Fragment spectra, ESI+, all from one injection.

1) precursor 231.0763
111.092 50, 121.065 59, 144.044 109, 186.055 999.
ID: Likely formula C12H10N2O3 ([M+H]+, ion C12H11N2O3+). (p = 0.77). Retention 2.4 min.
Peak assignments: m/z 186.055 C11H8NO2+; m/z 144.044 C9H6NO+; m/z 121.065 C8H9O+

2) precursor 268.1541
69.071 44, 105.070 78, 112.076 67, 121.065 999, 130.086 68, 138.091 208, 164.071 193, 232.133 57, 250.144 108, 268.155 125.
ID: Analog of 3-hydroxypentanoyl tyramine (CCC(O)CC(=O)NCCc1ccc(O)cc1); mass difference +30.0106, +CH2O. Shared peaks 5, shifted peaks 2. Ion C14H22NO4+, neutral C14H21NO4. The scaffold is a hypothesis. Retention 2.5 min.
Peak assignments: m/z 268.155 C14H22NO4+ (precursor); m/z 250.144 C14H20NO3+; m/z 164.071 C9H10NO2+; m/z 138.091 C8H12NO+; m/z 130.086 C6H12NO2+; m/z 121.065 C8H9O+

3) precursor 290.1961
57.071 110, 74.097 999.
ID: Composition C14H28NO5+; not identified further. (p = 0.91). Retention 2.5 min.
Peak assignments: m/z 74.097 C4H12N+; m/z 57.071 C4H9+

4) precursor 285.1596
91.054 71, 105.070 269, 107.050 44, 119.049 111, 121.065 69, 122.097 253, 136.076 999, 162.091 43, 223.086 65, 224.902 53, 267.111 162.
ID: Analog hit: Tyr-Phe | NC(Cc1ccc(O)cc1)C(=O)NC(Cc1ccccc1)C(=O)O | [M+H]+ | delta -43.9898 | -CO2. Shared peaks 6, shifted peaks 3. So [M+H]+ of C17H20N2O2. The formula is firmer than the structure. Retention 2.7 min.
Peak assignments: m/z 162.091 C10H12NO+; m/z 136.076 C8H10NO+; m/z 122.097 C8H12N+; m/z 121.065 C8H9O+; m/z 119.049 C8H7O+; m/z 107.050 C7H7O+; m/z 91.054 C7H7+

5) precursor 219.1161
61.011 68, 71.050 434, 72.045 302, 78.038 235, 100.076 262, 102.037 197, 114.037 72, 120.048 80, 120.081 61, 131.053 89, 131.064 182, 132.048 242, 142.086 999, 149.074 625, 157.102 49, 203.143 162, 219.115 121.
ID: Likely formula C9H18N2O2S ([M+H]+, ion C9H19N2O2S+). (p = 0.97). Retention 3.1 min.
Ranked candidates for C9H18N2O2S [M+H]+: CC(C)C(=O)NCCC(=O)NCCS (in silico) 16%; N-[3-oxo-3-(2-sulfanylethylamino)propyl]butanamide, CCCC(=O)NCCC(=O)NCCS 8%; something else 76%
Peak assignments: m/z 219.115 C9H19N2O2S+ (precursor); m/z 149.074 C5H13N2OS+; m/z 142.086 C7H12NO2+; m/z 132.048 C5H10NOS+; m/z 131.064 C5H11N2S+; m/z 131.053 C6H11OS+; m/z 120.081 C8H10N+; m/z 120.048 C4H10NOS+; m/z 114.037 C5H8NS+; m/z 102.037 C4H8NS+; m/z 100.076 C5H10NO+; m/z 78.038 C2H8NS+; m/z 72.045 C3H6NO+; m/z 71.050 C4H7O+; m/z 61.011 C2H5S+

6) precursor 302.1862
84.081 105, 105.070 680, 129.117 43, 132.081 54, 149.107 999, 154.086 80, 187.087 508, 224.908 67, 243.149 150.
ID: Likely formula C17H23N3O2 ([M+H]+, ion C17H24N3O2+). (p = 0.85). Retention 3.1 min.
Peak assignments: m/z 243.149 C15H19N2O+; m/z 187.087 C11H11N2O+; m/z 154.086 C8H12NO2+; m/z 149.107 C9H13N2+; m/z 132.081 C9H10N+; m/z 105.070 C8H9+; m/z 84.081 C5H10N+

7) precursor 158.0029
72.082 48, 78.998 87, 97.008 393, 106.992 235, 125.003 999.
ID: Not annotated. Retention 3.2 min.

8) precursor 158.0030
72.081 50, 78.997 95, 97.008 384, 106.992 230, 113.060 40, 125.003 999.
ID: Unknown. Retention 3.4 min.

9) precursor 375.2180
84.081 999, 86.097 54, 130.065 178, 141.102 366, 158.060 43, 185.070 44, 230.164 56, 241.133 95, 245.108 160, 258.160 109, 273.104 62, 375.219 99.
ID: Likely formula C23H26N4O ([M+H]+, ion C23H27N4O+). (p = 0.97). Retention 3.4 min.
Ranked candidates for C23H26N4O [M+H]+: NCCCCCNC(=O)C(c1c[nH]c2ccccc12)c1c[nH]c2ccccc12 (in silico) 12%; something else 88%
Peak assignments: m/z 375.219 C23H27N4O+ (precursor); m/z 258.160 C15H20N3O+; m/z 245.108 C17H13N2+; m/z 241.133 C15H17N2O+; m/z 185.070 C11H9N2O+; m/z 158.060 C10H8NO+; m/z 141.102 C7H13N2O+; m/z 130.065 C9H8N+; m/z 86.097 C5H12N+; m/z 84.081 C5H10N+

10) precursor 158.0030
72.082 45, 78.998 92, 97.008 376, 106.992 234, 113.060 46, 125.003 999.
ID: Unknown. Retention 3.5 min.

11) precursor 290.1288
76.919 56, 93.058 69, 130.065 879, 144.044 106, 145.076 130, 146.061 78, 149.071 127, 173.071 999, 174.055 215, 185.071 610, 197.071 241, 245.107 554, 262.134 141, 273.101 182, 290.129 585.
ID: Composition C18H16N3O+; not identified further. (p = 1.00). Retention 3.6 min.
Ranked candidates for C18H15N3O [M+H]+: 2,2-bis(1H-indol-3-yl)acetamide, NC(=O)C(c1c[nH]c2ccccc12)c1c[nH]c2ccccc12 13%; O=C1CC2c3ccccc3NC2c2[nH]c3ccccc3c2N1 7%; O=C(NCc1c[nH]c2ccccc12)c1cc2ccccc2[nH]1 (in silico) 5%; 3-(1H-indol-3-ylmethyl)-1,3-dihydro-1,4-benzodiazepin-2-one, O=C1Nc2ccccc2C=NC1Cc1c[nH]c2ccccc12 4%; something else 71%
Peak assignments: m/z 290.129 C18H16N3O+ (precursor); m/z 262.134 C17H16N3+; m/z 245.107 C17H13N2+; m/z 197.071 C12H9N2O+; m/z 185.071 C11H9N2O+; m/z 173.071 C10H9N2O+; m/z 149.071 C8H9N2O+; m/z 146.061 C9H8NO+; m/z 145.076 C9H9N2+; m/z 144.044 C9H6NO+; m/z 130.065 C9H8N+

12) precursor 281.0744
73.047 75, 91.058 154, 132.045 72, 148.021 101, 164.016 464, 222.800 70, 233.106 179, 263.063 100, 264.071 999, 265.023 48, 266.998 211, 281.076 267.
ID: Likely formula C16H12N2OS ([M+H]+, ion C16H13N2OS+). (p = 0.96). Retention 3.7 min.
Ranked candidates for C16H12N2OS [M+H]+: 3-(1H-indol-3-ylsulfinyl)-1H-indole, O=S(c1c[nH]c2ccccc12)c1c[nH]c2ccccc12 34%; 2-(1H-indol-2-ylsulfinyl)-1H-indole, O=S(c1cc2ccccc2[nH]1)c1cc2ccccc2[nH]1 10%; something else 56%
Peak assignments: m/z 281.076 C16H13N2OS+ (precursor); m/z 264.071 C16H12N2S+•; m/z 263.063 C16H11N2S+; m/z 164.016 C8H6NOS+; m/z 148.021 C8H6NS+; m/z 132.045 C8H6NO+

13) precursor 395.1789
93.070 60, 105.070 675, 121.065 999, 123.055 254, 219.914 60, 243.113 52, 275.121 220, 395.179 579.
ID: Composition C23H27N2O2S+; not identified further. (p = 0.98). Retention 3.9 min.
Peak assignments: m/z 395.179 C23H27N2O2S+ (precursor); m/z 275.121 C15H19N2OS+; m/z 243.113 C14H15N2O2+; m/z 123.055 C6H7N2O+; m/z 121.065 C8H9O+; m/z 105.070 C8H9+; m/z 93.070 C7H9+

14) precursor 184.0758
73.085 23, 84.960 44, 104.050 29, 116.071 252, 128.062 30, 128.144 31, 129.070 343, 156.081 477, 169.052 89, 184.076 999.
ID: Composition C12H10NO+; not identified further. (p = 1.00). Retention 4.2 min.
Peak assignments: m/z 184.076 C12H10NO+ (precursor); m/z 169.052 C11H7NO+•; m/z 156.081 C11H10N+; m/z 129.070 C10H9+; m/z 104.050 C7H6N+

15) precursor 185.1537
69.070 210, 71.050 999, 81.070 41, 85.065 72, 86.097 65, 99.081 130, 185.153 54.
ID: Composition C11H21O2+; not identified further. (p = 1.00). Retention 4.4 min.
Peak assignments: m/z 185.153 C11H21O2+ (precursor); m/z 99.081 C6H11O+; m/z 85.065 C5H9O+; m/z 81.070 C6H9+; m/z 71.050 C4H7O+; m/z 69.070 C5H9+

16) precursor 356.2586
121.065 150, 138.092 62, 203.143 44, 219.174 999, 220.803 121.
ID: Composition C23H34NO2+; not identified further. (p = 1.00). Retention 4.5 min.
Peak assignments: m/z 219.174 C15H23O+; m/z 203.143 C14H19O+; m/z 138.092 C8H12NO+; m/z 121.065 C8H9O+

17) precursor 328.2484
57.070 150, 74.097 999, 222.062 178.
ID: Composition C18H34NO4+; not identified further. (p = 0.93). Retention 4.5 min.
Peak assignments: m/z 74.097 C4H12N+; m/z 57.070 C4H9+

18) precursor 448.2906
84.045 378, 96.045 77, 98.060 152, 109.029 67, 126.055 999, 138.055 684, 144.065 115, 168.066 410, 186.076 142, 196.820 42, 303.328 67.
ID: Likely formula C22H41NO8 ([M+H]+, ion C22H42NO8+). (p = 0.99). Retention 5.1 min.
Ranked candidates for C22H41NO8 [M+H]+: CC(=O)N(C(=O)CCCCCCCCCCCCCO)C1C(O)OC(CO)C(O)C1O (in silico) 9%; CCCCCCCCCCCC(O)CC(=O)C1(O)OC(CO)C(O)C(O)C1NC(C)=O 5%; CCCCCCCCCCCC(O)CC(=O)OC1OC(CO)C(O)C(O)C1NC(C)=O 5%; something else 81%
Peak assignments: m/z 186.076 C8H12NO4+; m/z 168.066 C8H10NO3+; m/z 144.065 C6H10NO3+; m/z 138.055 C7H8NO2+; m/z 126.055 C6H8NO2+; m/z 109.029 C6H5O2+; m/z 98.060 C5H8NO+; m/z 96.045 C5H6NO+; m/z 84.045 C4H6NO+

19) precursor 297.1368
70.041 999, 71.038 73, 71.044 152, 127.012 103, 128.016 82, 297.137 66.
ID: No confident match or formula. Retention 5.1 min.

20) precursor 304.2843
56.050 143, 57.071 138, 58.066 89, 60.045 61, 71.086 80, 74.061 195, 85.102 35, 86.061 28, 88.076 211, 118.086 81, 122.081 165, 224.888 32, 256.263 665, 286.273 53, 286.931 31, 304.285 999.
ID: Composition C17H38NO3+; not identified further. Likely class: Organonitrogen compounds. (p = 0.98). Retention 5.1 min.
Peak assignments: m/z 304.285 C17H38NO3+ (precursor); m/z 256.263 C16H34NO+; m/z 122.081 C4H12NO3+; m/z 118.086 C5H12NO2+; m/z 88.076 C4H10NO+; m/z 86.061 C4H8NO+; m/z 85.102 C6H13+; m/z 74.061 C3H8NO+; m/z 71.086 C5H11+; m/z 60.045 C2H6NO+; m/z 58.066 C3H8N+; m/z 57.071 C4H9+; m/z 56.050 C3H6N+

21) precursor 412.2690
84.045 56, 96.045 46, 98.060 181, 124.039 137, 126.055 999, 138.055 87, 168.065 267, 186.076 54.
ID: Composition C22H38NO6+; not identified further. (p = 0.99). Retention 5.2 min.
Peak assignments: m/z 186.076 C8H12NO4+; m/z 168.065 C8H10NO3+; m/z 138.055 C7H8NO2+; m/z 126.055 C6H8NO2+; m/z 124.039 C6H6NO2+; m/z 98.060 C5H8NO+; m/z 96.045 C5H6NO+; m/z 84.045 C4H6NO+

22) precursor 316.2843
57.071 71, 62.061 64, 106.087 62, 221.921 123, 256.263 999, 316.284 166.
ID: Composition C18H38NO3+; not identified further. (p = 1.00). Retention 5.3 min.
Peak assignments: m/z 316.284 C18H38NO3+ (precursor); m/z 256.263 C16H34NO+; m/z 106.087 C4H12NO2+; m/z 62.061 C2H8NO+; m/z 57.071 C4H9+

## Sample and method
Species: Escherichia coli
Mass spectrometer: Q Exactive HF
Preparation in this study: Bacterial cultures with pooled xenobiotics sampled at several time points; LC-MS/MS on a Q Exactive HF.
Time: time point 7
Method: Q Exactive HF
Project: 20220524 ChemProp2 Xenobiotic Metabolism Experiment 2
